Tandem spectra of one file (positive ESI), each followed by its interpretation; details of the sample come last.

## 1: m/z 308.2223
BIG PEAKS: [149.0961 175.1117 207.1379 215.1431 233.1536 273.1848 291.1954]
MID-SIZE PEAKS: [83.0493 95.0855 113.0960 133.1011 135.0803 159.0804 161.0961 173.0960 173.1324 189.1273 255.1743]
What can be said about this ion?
Ion formula C18H30NO3+; adduct and structure open. Eluted at 9.3 min.
Peak formulas, by exact mass: 83.0493 C5H7O+; 95.0855 C7H11+; 113.0960 C7H13O+; 133.1011 C10H13+; 135.0803 C9H11O+; 149.0961 C10H13O+; 159.0804 C11H11O+; 161.0961 C11H13O+; 173.1324 C13H17+; 175.1117 C12H15O+; 189.1273 C13H17O+; 207.1379 C13H19O2+; 215.1431 C15H19O+ (C3H11NO2 lost); 233.1536 C15H21O2+ (C3H9NO lost); 255.1743 C18H23O+ (2 H2O + NH3 lost); 273.1848 C18H25O2+ (H2O + NH3 lost); 291.1954 C18H27O3+ (NH3 lost)

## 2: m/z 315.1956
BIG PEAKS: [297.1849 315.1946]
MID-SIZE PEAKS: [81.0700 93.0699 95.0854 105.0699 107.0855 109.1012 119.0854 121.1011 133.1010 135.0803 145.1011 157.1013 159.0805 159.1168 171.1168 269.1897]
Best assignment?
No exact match. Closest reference: Medrysone, CC(=O)C1CCC2C3CC(C)C4=CC(=O)CCC4(C)C3C(O)CC12C ([M+H]+ 345.2424), shifted by -30.0470 (-C2H6). Likely C20H26O3, observed as [M+H]+. The link is tentative. Eluted at 9.3 min.
Peak formulas, by exact mass: 81.0700 C6H9+; 93.0699 C7H9+; 95.0854 C7H11+; 105.0699 C8H9+; 107.0855 C8H11+; 109.1012 C8H13+; 119.0854 C9H11+; 133.1010 C10H13+; 135.0803 C9H11O+; 145.1011 C11H13+; 157.1013 C12H13+; 159.0805 C11H11O+; 159.1168 C12H15+; 171.1168 C13H15+; 269.1897 C19H25O+ (CH2O2 lost); 297.1849 C20H25O2+ (H2O lost); 315.1946 C20H27O3+ (precursor)

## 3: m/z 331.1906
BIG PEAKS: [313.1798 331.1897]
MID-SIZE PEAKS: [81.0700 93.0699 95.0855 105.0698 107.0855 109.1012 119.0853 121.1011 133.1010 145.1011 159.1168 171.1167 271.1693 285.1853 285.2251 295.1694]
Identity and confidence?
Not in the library, but it fragments like 3,8,12,16-tetramethyl-7,18-dioxatricyclo[13.3.0.06,8]octadeca-2,11,15-trien-17-one (CC1=CCCC2(C)OC2CCC(C)=CC2OC(=O)C(C)=C2CC1) offset by +13.9793 = +O -H2. Formula C20H26O4, [M+H]+. Treat the relationship as a lead only. Eluted at 9.3 min.
Peak formulas, by exact mass: 81.0700 C6H9+; 93.0699 C7H9+; 95.0855 C7H11+; 105.0698 C8H9+; 107.0855 C8H11+; 109.1012 C8H13+; 119.0853 C9H11+; 133.1010 C10H13+; 145.1011 C11H13+; 159.1168 C12H15+; 171.1167 C13H15+; 271.1693 C18H23O2+ (C2H4O2 lost); 285.1853 C19H25O2+ (CH2O2 lost); 295.1694 C20H23O2+ (2 H2O lost); 313.1798 C20H25O3+ (H2O lost); 331.1897 C20H27O4+ (precursor)

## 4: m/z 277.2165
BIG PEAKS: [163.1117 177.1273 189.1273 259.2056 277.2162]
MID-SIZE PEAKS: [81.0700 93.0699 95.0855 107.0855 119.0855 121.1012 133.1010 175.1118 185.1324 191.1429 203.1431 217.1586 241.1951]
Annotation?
Ion formula C18H29O2+; adduct and structure open. Eluted at 9.3 min.
Peak formulas, by exact mass: 81.0700 C6H9+; 93.0699 C7H9+; 95.0855 C7H11+; 107.0855 C8H11+; 119.0855 C9H11+; 133.1010 C10H13+; 163.1117 C11H15O+; 175.1118 C12H15O+; 177.1273 C12H17O+; 189.1273 C13H17O+ (C5H12O lost); 191.1429 C13H19O+ (C5H10O lost); 203.1431 C14H19O+ (C4H10O lost); 217.1586 C15H21O+ (C3H8O lost); 241.1951 C18H25+ (2 H2O lost); 259.2056 C18H27O+ (H2O lost); 277.2162 C18H29O2+ (precursor)

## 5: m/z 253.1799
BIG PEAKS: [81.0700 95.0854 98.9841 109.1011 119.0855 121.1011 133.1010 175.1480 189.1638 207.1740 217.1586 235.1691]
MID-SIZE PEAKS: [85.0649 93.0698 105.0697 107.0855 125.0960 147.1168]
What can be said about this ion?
Ion formula C15H25O3+; adduct and structure open. Eluted at 9.3 min.
Peak formulas, by exact mass: 81.0700 C6H9+; 85.0649 C5H9O+; 93.0698 C7H9+; 95.0854 C7H11+; 105.0697 C8H9+; 107.0855 C8H11+; 109.1011 C8H13+; 119.0855 C9H11+; 125.0960 C8H13O+; 133.1010 C10H13+; 147.1168 C11H15+; 175.1480 C13H19+ (C2H6O3 lost); 189.1638 C14H21+ (CH2O2 + H2O lost); 207.1740 C14H23O+ (CH2O2 lost); 217.1586 C15H21O+ (2 H2O lost); 235.1691 C15H23O2+ (H2O lost)

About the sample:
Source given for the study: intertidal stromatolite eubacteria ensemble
Mass spectrometer: Q Exactive
Study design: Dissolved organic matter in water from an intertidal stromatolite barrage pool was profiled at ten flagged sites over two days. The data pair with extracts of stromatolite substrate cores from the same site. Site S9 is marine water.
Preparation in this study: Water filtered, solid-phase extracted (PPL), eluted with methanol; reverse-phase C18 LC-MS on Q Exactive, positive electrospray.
This injection: setting: stromatolite barrage pool; extract: methanol (100%); material: pool water (dissolved organic matter); site: S10; method: C18 reverse phase, positive ESI, Q Exactive
Title: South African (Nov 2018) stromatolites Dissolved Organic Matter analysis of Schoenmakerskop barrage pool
